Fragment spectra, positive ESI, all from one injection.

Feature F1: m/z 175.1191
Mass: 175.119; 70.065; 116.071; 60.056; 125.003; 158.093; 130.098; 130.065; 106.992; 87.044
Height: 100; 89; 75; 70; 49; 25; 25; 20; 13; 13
[M+H]+ of C6H14N4O2. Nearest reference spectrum Arginine, N=C(N)NCCCC(N)C(=O)O; the fit is partial, so an isomer is as likely. Retention 0.8 min.
Annotated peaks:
70.065 C4H8N+ loss of C2H7N3O2
116.071 C5H10NO2+ loss of CH5N3
130.098 C5H12N3O+ loss of CH3NO
158.093 C6H12N3O2+ loss of NH3
175.119 C6H15N4O2+ precursor

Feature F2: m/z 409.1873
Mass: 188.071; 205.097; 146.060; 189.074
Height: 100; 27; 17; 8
The ion is C22H25N4O4+. Likely class: Indoles and derivatives. (p = 0.99). Retention 0.8 min.
Annotated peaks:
146.060 C9H8NO+
188.071 C11H10NO2+
205.097 C11H13N2O2+
Ranked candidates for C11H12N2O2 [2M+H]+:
Tryptophan, NC(Cc1c[nH]c2ccccc12)C(=O)O (0.30)
not listed (0.70)

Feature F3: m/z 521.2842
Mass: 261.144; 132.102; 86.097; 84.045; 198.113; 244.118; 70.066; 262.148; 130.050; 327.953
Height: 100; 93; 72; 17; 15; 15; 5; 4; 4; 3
The ion is C22H41N4O10+. Likely class: Carboxylic acids and derivatives. (p = 0.99). Retention 1.0 min.
Annotated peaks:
70.066 C4H8N+
84.045 C4H6NO+
86.097 C5H12N+
130.050 C5H8NO3+
132.102 C6H14NO2+
198.113 C10H16NO3+
244.118 C11H18NO5+
261.144 C11H21N2O5+

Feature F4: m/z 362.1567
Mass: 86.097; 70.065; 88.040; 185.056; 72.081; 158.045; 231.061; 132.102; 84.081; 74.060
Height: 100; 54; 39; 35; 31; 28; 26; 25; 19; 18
Ion C14H24N3O8+, likely [M+H]+ of C14H23N3O8; structure open. (p = 0.96). Retention 0.8 min.
Annotated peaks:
70.065 C4H8N+
72.081 C4H10N+
74.060 C3H8NO+
84.081 C5H10N+
86.097 C5H12N+
88.040 C3H6NO2+
132.102 C6H14NO2+
158.045 C6H8NO4+
185.056 C7H9N2O4+ loss of C7H15NO4
231.061 C8H11N2O6+ loss of C6H13NO2
Ranked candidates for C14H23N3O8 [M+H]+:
Asp-Asp-Ile, CCC(C)C(NC(=O)C(CC(=O)O)NC(=O)C(N)CC(=O)O)C(=O)O (0.31)
Asp-Asp-Leu, CC(C)CC(NC(=O)C(CC(=O)O)NC(=O)C(N)CC(=O)O)C(=O)O (0.12)
not listed (0.57)

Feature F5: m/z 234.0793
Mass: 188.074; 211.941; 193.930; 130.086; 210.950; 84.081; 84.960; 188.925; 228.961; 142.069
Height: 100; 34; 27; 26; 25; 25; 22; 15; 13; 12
Ion C9H16NO4S+, likely [M+H]+ of C9H15NO4S; structure open. (p = 0.94). Retention 1.0 min.
Annotated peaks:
84.081 C5H10N+ loss of C4H6O4S
130.086 C6H12NO2+ loss of C3H4O2S
142.069 C7H12NS+ loss of C2H4O4
188.074 C8H14NO2S+ loss of CH2O2
Ranked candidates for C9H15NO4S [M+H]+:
CC(C)CC1(C(=O)O)NC(C(=O)O)CS1 (in silico) (0.17)
CCCCC1NC(C(=O)O)C(C(=O)O)S1 (in silico) (0.03)
not listed (0.80)

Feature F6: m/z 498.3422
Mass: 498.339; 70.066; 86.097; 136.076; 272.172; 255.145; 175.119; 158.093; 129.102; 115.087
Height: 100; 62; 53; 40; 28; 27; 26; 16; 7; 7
Ion C23H44N7O5+, likely [M+H]+ of C23H43N7O5; structure open. Likely class: Polypeptides. (p = 0.92). Retention 0.9 min.
Annotated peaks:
70.066 C4H8N+
86.097 C5H12N+
115.087 C5H11N2O+
129.102 C6H13N2O+
136.076 C8H10NO+
158.093 C6H12N3O2+
175.119 C6H15N4O2+
255.145 C11H19N4O3+
272.172 C11H22N5O3+
498.339 C23H44N7O5+ precursor
Ranked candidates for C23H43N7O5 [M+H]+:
CCC(C)C(NC(=O)C(N)CC(C)C)C(=O)N1CCCC1C(=O)NC(CCCNC(=N)N)C(=O)O (in silico) (0.05)
CCC(C)C(N)C(=O)NC(C(=O)N1CCCC1C(=O)NC(CCCNC(=N)N)C(=O)O)C(C)CC (in silico) (0.05)
not listed (0.90)

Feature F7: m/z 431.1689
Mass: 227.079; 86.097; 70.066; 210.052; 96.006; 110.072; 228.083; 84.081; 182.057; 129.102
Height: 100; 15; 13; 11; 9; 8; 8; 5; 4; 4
The ion is C22H24N4NaO4+. (p = 0.95). Retention 0.9 min.
Annotated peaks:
70.066 C4H8N+
84.081 C5H10N+
86.097 C5H12N+
96.006 C2H3NNaO2+
110.072 C5H8N3+
129.102 C6H13N2O+
182.057 C7H8N3O3+
210.052 C11H9NNaO2+
227.079 C11H12N2NaO2+

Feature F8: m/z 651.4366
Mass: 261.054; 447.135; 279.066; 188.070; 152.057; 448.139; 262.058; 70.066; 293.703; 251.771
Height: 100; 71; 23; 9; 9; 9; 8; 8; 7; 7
Unassigned. Retention 0.9 min.

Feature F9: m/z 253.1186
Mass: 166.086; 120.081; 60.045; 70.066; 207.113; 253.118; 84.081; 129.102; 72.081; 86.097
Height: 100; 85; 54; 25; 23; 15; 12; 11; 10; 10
Putatively Ser-phe (C12H16N2O4, [M+H]+): C(c1ccccc1)C(NC(=O)C(N)CO)C(=O)O. Retention 0.7 min.
Annotated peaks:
60.045 C2H6NO+ loss of C10H11NO3
70.066 C4H8N+ loss of C8H9NO4
72.081 C4H10N+ loss of C8H7NO4
84.081 C5H10N+ loss of C7H7NO4
86.097 C5H12N+ loss of C7H5NO4
120.081 C8H10N+ phenylalanine immonium
129.102 C6H13N2O+ loss of C6H4O3
166.086 C9H12NO2+ loss of C3H5NO2
207.113 C11H15N2O2+ loss of CH2O2
253.118 C12H17N2O4+ precursor

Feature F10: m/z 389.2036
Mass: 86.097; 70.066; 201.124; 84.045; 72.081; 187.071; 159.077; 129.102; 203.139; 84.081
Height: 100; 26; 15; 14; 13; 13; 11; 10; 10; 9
Ion C16H29N4O7+, likely [M+H]+ of C16H28N4O7; structure open. (p = 0.94). Retention 0.8 min.
Annotated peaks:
70.066 C4H8N+
72.081 C4H10N+
84.045 C4H6NO+
84.081 C5H10N+
86.097 C5H12N+
129.102 C6H13N2O+
159.077 C6H11N2O3+
187.071 C7H11N2O4+
201.124 C9H17N2O3+ loss of C7H12N2O4
203.139 C9H19N2O3+ loss of C7H10N2O4

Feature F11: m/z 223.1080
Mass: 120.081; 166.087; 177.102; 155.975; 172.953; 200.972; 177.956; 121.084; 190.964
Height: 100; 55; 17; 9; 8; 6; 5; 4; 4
[M+H]+ of Glycyl-L-phenylalanine (C11H14N2O3); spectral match. c1ccc(CC(NC(=O)CN)C(=O)O)cc1 Regioisomers cannot be ruled out by MS2. Retention 0.8 min.
Annotated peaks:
120.081 C8H10N+ phenylalanine immonium
166.087 C9H12NO2+ loss of C2H3NO
177.102 C10H13N2O+ loss of CH2O2

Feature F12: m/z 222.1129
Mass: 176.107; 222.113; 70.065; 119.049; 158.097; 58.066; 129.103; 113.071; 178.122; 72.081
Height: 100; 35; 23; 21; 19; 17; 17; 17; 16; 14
Ion C12H16NO3+, likely [M+H]+ of C12H15NO3; structure open. (p = 0.83). Retention 0.7 min.
Annotated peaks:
58.066 C3H8N+ loss of C9H8O3
70.065 C4H8N+ loss of C8H8O3
72.081 C4H10N+ loss of C8H6O3
119.049 C8H7O+ loss of C4H9NO2
158.097 C11H12N+ loss of CH2O2 + H2O
176.107 C11H14NO+ loss of CH2O2
178.122 C11H16NO+ loss of CO2
222.113 C12H16NO3+ precursor

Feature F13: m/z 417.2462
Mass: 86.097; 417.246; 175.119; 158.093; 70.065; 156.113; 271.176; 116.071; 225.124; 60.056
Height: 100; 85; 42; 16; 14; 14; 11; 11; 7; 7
Ion C17H33N6O6+, likely [M+H]+ of C17H32N6O6; structure open. Likely class: Polypeptides. (p = 0.99). Retention 0.6 min.
Annotated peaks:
70.065 C4H8N+
86.097 C5H12N+
116.071 C5H10NO2+
156.113 C7H14N3O+
158.093 C6H12N3O2+
175.119 C6H15N4O2+
225.124 C11H17N2O3+ loss of C6H16N4O3
271.176 C12H23N4O3+ loss of C5H10N2O3
417.246 C17H33N6O6+ precursor

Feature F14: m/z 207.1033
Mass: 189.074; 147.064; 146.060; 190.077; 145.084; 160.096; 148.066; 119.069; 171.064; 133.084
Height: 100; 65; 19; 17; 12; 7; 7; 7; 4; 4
Unassigned. Retention 0.9 min.

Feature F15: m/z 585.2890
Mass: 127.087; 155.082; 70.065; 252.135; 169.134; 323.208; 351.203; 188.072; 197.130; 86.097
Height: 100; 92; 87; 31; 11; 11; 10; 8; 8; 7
Ion C25H41N6O10+, likely [M+H]+ of C25H40N6O10; structure open. Likely class: Polypeptides. (p = 0.95). Retention 0.9 min.
Annotated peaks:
70.065 C4H8N+
86.097 C5H12N+
127.087 C6H11N2O+
155.082 C7H11N2O2+
169.134 C9H17N2O+
188.072 C11H10NO2+
197.130 C10H17N2O2+
252.135 C12H18N3O3+
351.203 C17H27N4O4+
Ranked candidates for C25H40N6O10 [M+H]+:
CC(C)C(NC(=O)C1CCCN1C(=O)C1CCCN1C(=O)CN)C(=O)NC(CO)C(=O)NC(CCC(=O)O)C(=O)O (in silico) (0.21)
not listed (0.79)

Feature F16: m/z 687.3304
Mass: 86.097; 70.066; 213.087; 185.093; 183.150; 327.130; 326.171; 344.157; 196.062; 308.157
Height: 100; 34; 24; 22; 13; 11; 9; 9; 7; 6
The ion is C28H47N8O12+. Likely class: Polypeptides. (p = 0.95). Retention 0.8 min.
Annotated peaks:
70.066 C4H8N+
86.097 C5H12N+
183.150 C10H19N2O+
185.093 C8H13N2O3+
196.062 C10H6N5+
213.087 C9H13N2O4+
308.157 C10H22N5O6+
326.171 C15H24N3O5+
344.157 C13H22N5O6+

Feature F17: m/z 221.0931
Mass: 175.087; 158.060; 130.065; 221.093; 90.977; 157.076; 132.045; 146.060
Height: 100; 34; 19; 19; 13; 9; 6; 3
Ion C11H13N2O3+, likely [M+H]+ of C11H12N2O3; structure open. (p = 0.95). Retention 0.9 min.
Annotated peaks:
130.065 C9H8N+ loss of C2H5NO3
132.045 C8H6NO+ loss of C3H7NO2
157.076 C10H9N2+ loss of CH2O2 + H2O
158.060 C10H8NO+ loss of CH5NO2
175.087 C10H11N2O+ loss of CH2O2
221.093 C11H13N2O3+ precursor
Ranked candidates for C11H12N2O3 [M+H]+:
Oxindolylalanine, NC(CC1C(=O)Nc2ccccc21)C(=O)O (0.41)
O=C(O)C1CC2c3ccccc3NOC2N1 (0.04)
2-(3-amino-2-oxo-3,4-dihydro-1H-quinolin-4-yl)acetic acid, NC1C(=O)Nc2ccccc2C1CC(=O)O (0.04)
O=C(O)C1CC2(O)c3ccccc3NC2N1 (0.03)
not listed (0.48)

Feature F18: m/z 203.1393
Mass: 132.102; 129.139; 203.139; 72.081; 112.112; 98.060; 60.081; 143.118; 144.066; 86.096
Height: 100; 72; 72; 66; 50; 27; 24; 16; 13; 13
Ion C9H19N2O3+, likely [M+H]+ of C9H18N2O3; structure open. Likely class: Carboxylic acids and derivatives. (p = 0.94). Retention 0.8 min.
Annotated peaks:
60.081 C3H10N+ loss of C6H9NO3
72.081 C4H10N+ loss of C5H9NO3
86.096 C5H12N+ loss of C4H7NO3
98.060 C5H8NO+ loss of C4H11NO2
112.112 C7H14N+ loss of C2H5NO3
129.139 C7H17N2+ loss of C2H2O3
132.102 C6H14NO2+ loss of C3H5NO
143.118 C7H15N2O+ loss of C2H4O2
144.066 C6H10NO3+ loss of C3H9N
203.139 C9H19N2O3+ precursor
Ranked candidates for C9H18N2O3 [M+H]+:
Ala-Leu, CC(C)CC(NC(=O)C(C)N)C(=O)O (0.18)
Ala-Ile, CCC(C)C(NC(=O)C(C)N)C(=O)O (0.18)
not listed (0.64)

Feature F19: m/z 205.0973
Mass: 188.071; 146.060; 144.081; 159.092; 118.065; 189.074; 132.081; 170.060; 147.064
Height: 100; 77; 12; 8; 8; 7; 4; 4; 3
Neutral formula C11H12N2O2 ([M+H]+); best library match Tryptophan, SMILES NC(Cc1c[nH]c2ccccc12)C(=O)O. Alternative with the same formula: O=C(O)CNCc1c[nH]c2ccccc12. Retention 0.8 min.
Annotated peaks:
118.065 C8H8N+ loss of C3H5NO2
132.081 C9H10N+ loss of C2H3NO2
144.081 C10H10N+ loss of CH3NO2
146.060 C9H8NO+ loss of C2H5NO
159.092 C10H11N2+ loss of CH2O2
170.060 C11H8NO+ loss of H2O + NH3
188.071 C11H10NO2+ loss of NH3

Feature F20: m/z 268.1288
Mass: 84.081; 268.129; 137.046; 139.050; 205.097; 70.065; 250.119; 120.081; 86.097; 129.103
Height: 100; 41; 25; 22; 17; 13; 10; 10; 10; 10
Ion C12H18N3O4+, likely [M+H]+ of C12H17N3O4; structure open. (p = 0.97). Retention 0.7 min.
Annotated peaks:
70.065 C4H8N+ loss of C8H10N2O4
84.081 C5H10N+ loss of C7H8N2O4
86.097 C5H12N+ loss of C7H6N2O4
120.081 C8H10N+ loss of C4H8N2O4
129.103 C6H13N2O+ loss of C6H5NO3
139.050 C6H7N2O2+ loss of C6H11NO2
205.097 C11H13N2O2+ loss of CH5NO2
250.119 C12H16N3O3+ loss of H2O
268.129 C12H18N3O4+ precursor
Ranked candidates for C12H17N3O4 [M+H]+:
NCCCCC(NC(=O)c1ccc[nH]c1=O)C(=O)O (in silico) (0.18)
NCCCCC(NC(=O)c1ncccc1O)C(=O)O (in silico) (0.04)
not listed (0.78)
